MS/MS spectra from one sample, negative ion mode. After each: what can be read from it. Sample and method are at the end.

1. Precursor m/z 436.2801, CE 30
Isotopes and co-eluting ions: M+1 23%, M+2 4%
78.959; 437 (O3P-)
140.011; 964 (C2H7NO4P-)
196.038; 2378 (C5H11NO5P-)
239.237; 1432 (C16H31O-)
375.228; 646 (C19H36O5P- loss of C2H7NO)
436.283; 10000 (C21H43NO6P- (precursor))
-> The ion is C21H43NO6P-. Class: Glycerophospholipids. Elutes at 3.0 min.

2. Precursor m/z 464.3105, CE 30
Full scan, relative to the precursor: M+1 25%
78.958; 217 (O3P-)
140.011; 551 (C2H7NO4P-)
196.036; 1344 (C5H11NO5P-)
267.267; 726 (C18H35O-)
403.260; 381 (C21H40O5P- loss of C2H7NO)
464.312; 10000 (C23H47NO6P- (precursor))
-> The ion is C23H47NO6P-. Class: Glycerophospholipids. Elutes at 3.0 min.

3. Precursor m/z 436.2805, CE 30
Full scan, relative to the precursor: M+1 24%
78.959; 285 (O3P-)
140.010; 814 (C2H7NO4P-)
152.994; 110
196.036; 2034 (C5H11NO5P-)
239.237; 902 (C16H31O-)
375.231; 436 (C19H36O5P- loss of C2H7NO)
436.282; 10000 (C21H43NO6P- (precursor))
-> The ion is C21H43NO6P-. Class: Glycerophospholipids. Elutes at 2.8 min.

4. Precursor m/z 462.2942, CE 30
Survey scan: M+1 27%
78.959; 271 (O3P-)
140.011; 692 (C2H7NO4P-)
196.037; 1835 (C5H11NO5P-)
265.253; 707 (C18H33O-)
401.240; 426
462.296; 10000 (C23H45NO6P- (precursor))
-> The ion is C23H45NO6P-. Class: Glycerophospholipids. Elutes at 3.0 min.

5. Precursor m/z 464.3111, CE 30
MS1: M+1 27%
78.959; 217 (O3P-)
140.012; 307 (C2H7NO4P-)
142.974; 87 (CH4O6P-)
196.039; 978
267.267; 541 (C18H35O-)
403.260; 318 (C21H40O5P- loss of C2H7NO)
421.263; 55
464.311; 10000 (C23H47NO6P- (precursor))
-> The ion is C23H47NO6P-. Class: Glycerophospholipids. Elutes at 2.8 min.

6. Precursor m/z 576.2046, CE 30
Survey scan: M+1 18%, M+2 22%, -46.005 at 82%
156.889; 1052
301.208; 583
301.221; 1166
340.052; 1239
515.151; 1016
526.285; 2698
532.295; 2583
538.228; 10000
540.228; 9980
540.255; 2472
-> Not annotated. Elutes at 3.0 min.

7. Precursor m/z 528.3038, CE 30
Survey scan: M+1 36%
236.114; 503
253.214; 1107
331.264; 10000 (C22H35O2-)
465.310; 1588
-> lysophosphatidylethanolamine; LPE 22:4; C27H48NO7P; [M-H]-. Elutes at 3.0 min.

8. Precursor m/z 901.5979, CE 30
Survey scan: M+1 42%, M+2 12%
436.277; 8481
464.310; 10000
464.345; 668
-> The ion is C44H91N2O12P2-. Class: Glycerophospholipids. Another ion of the same compound would help confirm this. Elutes at 3.0 min.

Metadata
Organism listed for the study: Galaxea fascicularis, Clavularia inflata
Acquired on: ABI Sciex 6600 TripleTOF
Study design: Two symbiotic corals, the stony coral Galaxea fascicularis and the soft coral Clavularia inflata, were exposed to acute heat stress (33 °C for 72 h) or kept at 27 °C. Whole holobiont metabolomes were compared to identify lineage-specific thermal responses.
Run details: method: HILIC, negative mode; material: whole coral holobiont; treatment: heat stress (33 °C); time: 72 h
Title: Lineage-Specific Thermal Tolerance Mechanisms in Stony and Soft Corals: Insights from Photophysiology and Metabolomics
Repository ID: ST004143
